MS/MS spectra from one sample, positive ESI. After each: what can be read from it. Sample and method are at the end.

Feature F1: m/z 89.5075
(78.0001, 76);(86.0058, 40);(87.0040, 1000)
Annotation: Unknown. Retention time: 612 s.

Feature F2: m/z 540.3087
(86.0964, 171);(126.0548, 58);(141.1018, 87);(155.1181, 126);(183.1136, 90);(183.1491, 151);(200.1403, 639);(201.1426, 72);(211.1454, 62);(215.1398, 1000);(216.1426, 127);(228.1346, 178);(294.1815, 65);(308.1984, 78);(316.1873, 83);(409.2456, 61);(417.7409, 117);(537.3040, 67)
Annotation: Not annotated. Retention time: 156 s.

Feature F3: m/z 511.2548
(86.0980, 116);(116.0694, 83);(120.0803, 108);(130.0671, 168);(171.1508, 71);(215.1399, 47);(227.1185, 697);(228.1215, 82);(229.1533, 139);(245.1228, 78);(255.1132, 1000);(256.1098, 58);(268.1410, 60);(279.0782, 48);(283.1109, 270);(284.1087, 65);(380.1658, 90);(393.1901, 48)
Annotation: Ion C27H35N4O6+, likely [M+H]+ of C27H34N4O6; structure open. Confidence 0.91. Retention time: 182 s.
Peaks: 116.0694: C5H10NO2+ | 120.0803: C8H10N+ | 215.1399: C10H19N2O3+ | 227.1185: C14H15N2O+ | 229.1533: C11H21N2O3+ | 245.1228: C9H17N4O4+ | 255.1132: C15H15N2O2+ | 380.1658: C26H22NO2+ | 393.1901: C22H25N4O3+

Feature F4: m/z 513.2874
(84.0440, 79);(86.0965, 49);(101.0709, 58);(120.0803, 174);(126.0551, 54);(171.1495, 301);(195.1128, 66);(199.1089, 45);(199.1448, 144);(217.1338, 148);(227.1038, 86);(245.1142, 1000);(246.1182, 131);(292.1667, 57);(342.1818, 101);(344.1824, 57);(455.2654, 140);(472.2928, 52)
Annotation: No annotation. Retention time: 164 s.

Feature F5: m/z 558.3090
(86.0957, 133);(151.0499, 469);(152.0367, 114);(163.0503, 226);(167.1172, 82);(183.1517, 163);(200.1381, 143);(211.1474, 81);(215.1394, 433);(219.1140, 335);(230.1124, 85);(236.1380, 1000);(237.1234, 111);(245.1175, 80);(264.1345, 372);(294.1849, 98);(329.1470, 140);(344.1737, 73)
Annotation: Not annotated. Retention time: 177 s.

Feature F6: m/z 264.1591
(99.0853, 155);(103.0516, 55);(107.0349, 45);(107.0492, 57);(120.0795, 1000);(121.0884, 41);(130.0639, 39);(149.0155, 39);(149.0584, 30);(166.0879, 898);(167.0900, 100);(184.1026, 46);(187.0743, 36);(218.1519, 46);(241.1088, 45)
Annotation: [M+H]+ of Phe-C6:0 (C15H21NO3); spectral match. CCCCCC(=O)NC(Cc1ccccc1)C(=O)O. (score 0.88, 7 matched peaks). Retention time: 197 s.
Peaks: 120.0795: C8H10N+ phenylalanine immonium | 149.0584: C9H9O2+ | 218.1519: C14H20NO+ (CH2O2 lost)

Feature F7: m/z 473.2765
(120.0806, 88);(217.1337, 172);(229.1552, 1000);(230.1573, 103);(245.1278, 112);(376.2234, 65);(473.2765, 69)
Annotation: Ion C25H37N4O5+, likely [M+H]+ of C25H36N4O5; structure open. Class: Polypeptides. Confidence 1.00. Retention time: 160 s.
Structure candidates for C25H36N4O5 [M+H]+, most likely first: CCC(C)C(NC(=O)C1CCCN1C(=O)C(Cc1ccccc1)NC(=O)C1CCCN1)C(=O)O (in silico) (19%) | CC(C)CC(NC(=O)C1CCCN1C(=O)C(Cc1ccccc1)NC(=O)C1CCCN1)C(=O)O (in silico) (3%) | not listed (78%)
Peaks: 120.0806: C8H10N+ | 217.1337: C13H17N2O+ | 229.1552: C11H21N2O3+ | 245.1278: C14H17N2O2+ | 376.2234: C20H30N3O4+ (C5H7NO lost) | 473.2765: C25H37N4O5+ (precursor)

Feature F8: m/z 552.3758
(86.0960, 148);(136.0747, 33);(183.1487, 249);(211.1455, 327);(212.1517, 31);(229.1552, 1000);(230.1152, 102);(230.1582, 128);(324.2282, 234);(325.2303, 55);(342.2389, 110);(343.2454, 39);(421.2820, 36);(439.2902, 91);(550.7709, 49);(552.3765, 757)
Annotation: Ion C28H50N5O6+, likely [M+H]+ of C28H49N5O6; structure open. Class: Carboxylic acids and derivatives. Confidence 0.96. Retention time: 168 s.
Structure candidates for C28H49N5O6 [M+H]+, most likely first: CC(C)CC(N)C(=O)N1CCCC1C(=O)NC(CC(C)C)C(=O)N1CCCC1C(=O)NC(CC(C)C)C(=O)O (33%) | CCC(C)C(N)C(=O)N1CCCC1C(=O)NC(C(=O)N1CCCC1C(=O)NC(C(=O)O)C(C)CC)C(C)CC (in silico) (10%) | not listed (57%)
Peaks: 86.0960: C5H12N+ | 183.1487: C10H19N2O+ | 229.1552: C11H21N2O3+ | 324.2282: C17H30N3O3+ | 552.3765: C28H50N5O6+ (precursor)

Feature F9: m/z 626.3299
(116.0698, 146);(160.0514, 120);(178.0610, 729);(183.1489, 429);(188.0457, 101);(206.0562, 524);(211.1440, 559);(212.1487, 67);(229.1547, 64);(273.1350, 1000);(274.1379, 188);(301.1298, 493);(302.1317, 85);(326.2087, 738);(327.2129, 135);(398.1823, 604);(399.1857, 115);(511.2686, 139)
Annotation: Ion C31H44N7O7+, likely [M+H]+ of C31H43N7O7; structure open. Class: Carboxylic acids and derivatives. Confidence 0.96. Retention time: 188 s.
Peaks: 116.0698: C5H10NO2+ | 178.0610: C8H8N3O2+ | 183.1489: C10H19N2O+ | 188.0457: C9H6N3O2+ | 206.0562: C9H8N3O3+ | 211.1440: C11H19N2O2+ | 229.1547: C11H21N2O3+ | 398.1823: C20H24N5O4+

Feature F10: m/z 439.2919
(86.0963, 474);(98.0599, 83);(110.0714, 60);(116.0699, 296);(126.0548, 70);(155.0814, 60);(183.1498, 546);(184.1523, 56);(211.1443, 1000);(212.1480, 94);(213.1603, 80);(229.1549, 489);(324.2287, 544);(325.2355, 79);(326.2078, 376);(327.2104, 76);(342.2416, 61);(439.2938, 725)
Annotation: Ion C22H39N4O5+, likely [M+H]+ of C22H38N4O5; structure open. Class: Polypeptides. Confidence 0.97. Retention time: 158 s.
Structure candidates for C22H38N4O5 [M+H]+, most likely first: CC(C)CC(N)C(=O)N1CCCC1C(=O)NC(CC(C)C)C(=O)N1CCCC1C(=O)O (in silico) (7%) | CCC(C)C(N)C(=O)N1CCCC1C(=O)NC(CC(C)C)C(=O)N1CCCC1C(=O)O (in silico) (4%) | CCC(C)C(NC(=O)C1CCCN1C(=O)C(N)CC(C)C)C(=O)N1CCCC1C(=O)O (in silico) (3%) | not listed (86%)
Peaks: 86.0963: C5H12N+ | 98.0599: C5H8NO+ | 110.0714: C5H8N3+ | 116.0699: C5H10NO2+ | 126.0548: C6H8NO2+ | 155.0814: C7H11N2O2+ | 183.1498: C10H19N2O+ | 211.1443: C11H19N2O2+ | 213.1603: C11H21N2O2+ | 229.1549: C11H21N2O3+ | 324.2287: C17H30N3O3+ | 439.2938: C22H39N4O5+ (precursor)

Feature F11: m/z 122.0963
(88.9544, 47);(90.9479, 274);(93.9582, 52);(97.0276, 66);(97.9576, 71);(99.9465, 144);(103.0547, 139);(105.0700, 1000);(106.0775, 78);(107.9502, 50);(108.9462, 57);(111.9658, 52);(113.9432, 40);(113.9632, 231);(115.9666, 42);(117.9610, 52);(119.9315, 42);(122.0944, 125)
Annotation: Composition C8H12N+; not identified further. Class: Benzene and substituted derivatives. Confidence 0.98. Retention time: 620 s.
Peaks: 105.0700: C8H9+ (NH3 lost)

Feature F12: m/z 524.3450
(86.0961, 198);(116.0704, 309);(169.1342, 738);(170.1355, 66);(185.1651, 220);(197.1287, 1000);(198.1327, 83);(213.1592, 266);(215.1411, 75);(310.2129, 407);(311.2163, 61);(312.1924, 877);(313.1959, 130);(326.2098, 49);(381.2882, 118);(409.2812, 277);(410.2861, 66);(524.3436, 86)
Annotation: Ion C26H46N5O6+, likely [M+H]+ of C26H45N5O6; structure open. Class: Polypeptides. Confidence 0.98. Retention time: 155 s.
Structure candidates for C26H45N5O6 [M+H]+, most likely first: CC(C)CC(NC(=O)C(N)C(C)C)C(=O)N1CCCC1C(=O)NC(C(=O)N1CCCC1C(=O)O)C(C)C (45%) | CCC(C)C(NC(=O)C(N)C(C)C)C(=O)N1CCCC1C(=O)NC(C(=O)N1CCCC1C(=O)O)C(C)C (in silico) (5%) | not listed (50%)
Peaks: 86.0961: C5H12N+ | 116.0704: C5H10NO2+ | 169.1342: C9H17N2O+ | 185.1651: C10H21N2O+ | 197.1287: C10H17N2O2+ | 213.1592: C11H21N2O2+ | 310.2129: C16H28N3O3+ | 312.1924: C15H26N3O4+ | 326.2098: C16H28N3O4+ | 409.2812: C21H37N4O4+ | 524.3436: C26H46N5O6+ (precursor)

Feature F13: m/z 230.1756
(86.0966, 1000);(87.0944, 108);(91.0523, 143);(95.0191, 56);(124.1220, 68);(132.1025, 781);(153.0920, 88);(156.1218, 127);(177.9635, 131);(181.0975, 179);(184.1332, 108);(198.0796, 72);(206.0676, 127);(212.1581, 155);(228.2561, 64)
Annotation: Ion C12H24NO3+, likely [M+H]+ of C12H23NO3; structure open. Class: Carboxylic acids and derivatives. Confidence 0.94. Retention time: 192 s.
Peaks: 86.0966: C5H12N+ | 91.0523: C7H7+ | 132.1025: C6H14NO2+ (C6H10O lost) | 153.0920: C9H13O2+ (C3H11NO lost) | 184.1332: C10H18NO2+ (C2H6O lost)

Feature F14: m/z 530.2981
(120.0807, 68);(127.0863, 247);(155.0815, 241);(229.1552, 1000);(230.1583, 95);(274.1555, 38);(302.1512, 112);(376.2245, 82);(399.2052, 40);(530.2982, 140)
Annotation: Ion C27H40N5O6+, likely [M+H]+ of C27H39N5O6; structure open. Class: Polypeptides. Confidence 0.99. Retention time: 162 s.
Structure candidates for C27H39N5O6 [M+H]+, most likely first: CCC(C)C(NC(=O)C1CCCN1C(=O)C(Cc1ccccc1)NC(=O)C1CCCN1C(=O)CN)C(=O)O (49%) | CC(C)CC(NC(=O)C1CCCN1C(=O)C(Cc1ccccc1)NC(=O)C1CCCN1C(=O)CN)C(=O)O (21%) | not listed (30%)
Peaks: 120.0807: C8H10N+ | 127.0863: C6H11N2O+ | 155.0815: C7H11N2O2+ | 229.1552: C11H21N2O3+ | 302.1512: C16H20N3O3+ | 530.2982: C27H40N5O6+ (precursor)

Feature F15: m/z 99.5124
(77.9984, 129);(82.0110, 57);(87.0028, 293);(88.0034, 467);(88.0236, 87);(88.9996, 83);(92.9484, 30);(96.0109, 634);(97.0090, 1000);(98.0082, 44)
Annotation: Unassigned. Retention time: 602 s.

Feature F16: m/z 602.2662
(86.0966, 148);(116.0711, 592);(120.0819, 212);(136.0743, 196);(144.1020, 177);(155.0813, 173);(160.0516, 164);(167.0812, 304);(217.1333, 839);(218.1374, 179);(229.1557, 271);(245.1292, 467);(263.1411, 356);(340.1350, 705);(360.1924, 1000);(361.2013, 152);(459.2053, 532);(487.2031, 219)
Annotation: Ion C29H40N5O7S+, likely [M+H]+ of C29H39N5O7S; structure open. Class: Polypeptides. Confidence 0.97. Retention time: 170 s.
Structure candidates for C29H39N5O7S [M+H]+, most likely first: CSCCC(NC(=O)C1CCC(=O)N1)C(=O)N1CCCC1C(=O)NC(Cc1ccccc1)C(=O)N1CCCC1C(=O)O (in silico) (21%) | not listed (79%)
Peaks: 86.0966: C5H12N+ | 116.0711: C5H10NO2+ | 120.0819: C8H10N+ | 136.0743: C8H10NO+ | 144.1020: C7H14NO2+ | 155.0813: C7H11N2O2+ | 167.0812: C8H11N2O2+ | 217.1333: C13H17N2O+ | 229.1557: C11H21N2O3+

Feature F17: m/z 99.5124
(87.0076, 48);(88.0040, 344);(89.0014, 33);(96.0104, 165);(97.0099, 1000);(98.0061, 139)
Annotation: Unassigned. Retention time: 601 s.

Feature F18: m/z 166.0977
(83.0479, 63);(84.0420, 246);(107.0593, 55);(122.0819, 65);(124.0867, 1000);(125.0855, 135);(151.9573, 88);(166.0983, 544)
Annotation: Ion C8H12N3O+, likely [M+H]+ of C8H11N3O; structure open. Class: Organonitrogen compounds. Confidence 0.96. Retention time: 519 s.
Structure candidates for C8H11N3O [M+H]+, most likely first: N-(2,5-dimethylpyrimidin-4-yl)acetamide, CC(=O)Nc1nc(C)ncc1C (in silico) (8%) | N-(2,6-dimethylpyrimidin-4-yl)acetamide, CC(=O)Nc1cc(C)nc(C)n1 (in silico) (6%) | N-(4,6-dimethylpyrimidin-2-yl)acetamide, CC(=O)Nc1nc(C)cc(C)n1 (6%) | not listed (80%)
Peaks: 83.0479: C5H7O+ (C3H5N3 lost) | 107.0593: C6H7N2+ (C2H5NO lost) | 124.0867: C6H10N3+ (C2H2O lost) | 166.0983: C8H12N3O+ (precursor)

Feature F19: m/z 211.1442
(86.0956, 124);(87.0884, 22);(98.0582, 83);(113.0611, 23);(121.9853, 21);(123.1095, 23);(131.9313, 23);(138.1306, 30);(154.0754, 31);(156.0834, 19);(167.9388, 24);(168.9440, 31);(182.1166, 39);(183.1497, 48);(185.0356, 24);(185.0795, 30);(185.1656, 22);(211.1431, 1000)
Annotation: Composition C11H19N2O2+; not identified further. Class: Carboxylic acids and derivatives. Confidence 0.91. Retention time: 192 s.
Structure candidates for C11H18N2O2 [M+H]+, most likely first: Cyclo(proline-leucine), CC(C)CC1NC(=O)C2CCCN2C1=O (14%) | CCCCC1NC(=O)C2CCCN2C1=O (4%) | not listed (82%)
Peaks: 86.0956: C5H12N+ | 98.0582: C5H8NO+ | 113.0611: C6H9O2+ (C5H10N2 lost) | 182.1166: C10H16NO2+ (CH3N lost) | 183.1497: C10H19N2O+ (CO lost) | 211.1431: C11H19N2O2+ (precursor)

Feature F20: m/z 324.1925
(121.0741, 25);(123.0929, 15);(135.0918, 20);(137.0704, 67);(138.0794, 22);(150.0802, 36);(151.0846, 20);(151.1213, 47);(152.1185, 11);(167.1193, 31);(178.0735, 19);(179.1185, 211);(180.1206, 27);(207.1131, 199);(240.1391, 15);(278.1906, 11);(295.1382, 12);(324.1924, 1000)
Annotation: Ion C16H26N3O4+, likely [M+H]+ of C16H25N3O4; structure open. Class: Carboxylic acids and derivatives. Confidence 0.98. Retention time: 179 s.
Peaks: 121.0741: C7H9N2+ | 123.0929: C7H11N2+ | 135.0918: C8H11N2+ | 137.0704: C7H9N2O+ | 151.0846: C8H11N2O+ | 151.1213: C9H15N2+ | 152.1185: C8H14N3+ | 179.1185: C10H15N2O+ | 207.1131: C11H15N2O2+ | 324.1924: C16H26N3O4+ (precursor)

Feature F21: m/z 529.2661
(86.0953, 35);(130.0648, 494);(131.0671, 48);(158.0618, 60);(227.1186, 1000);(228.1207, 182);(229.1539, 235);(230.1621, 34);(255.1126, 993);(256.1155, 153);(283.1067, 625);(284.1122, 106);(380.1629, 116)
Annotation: Composition C27H37N4O7+; not identified further. Another ion of the same compound would help confirm this. Confidence 0.93. Retention time: 180 s.
Peaks: 130.0648: C9H8N+ | 227.1186: C14H15N2O+ | 229.1539: C11H21N2O3+ | 255.1126: C15H15N2O2+ | 283.1067: C16H15N2O3+

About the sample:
Organism listed for the study: Escherichia coli
MS platform: maXis 4G
Medium: tryptic soy broth
Material: culture supernatant
Extract: solid-phase extraction, methanol eluate
Study: AMG Bloom Attack
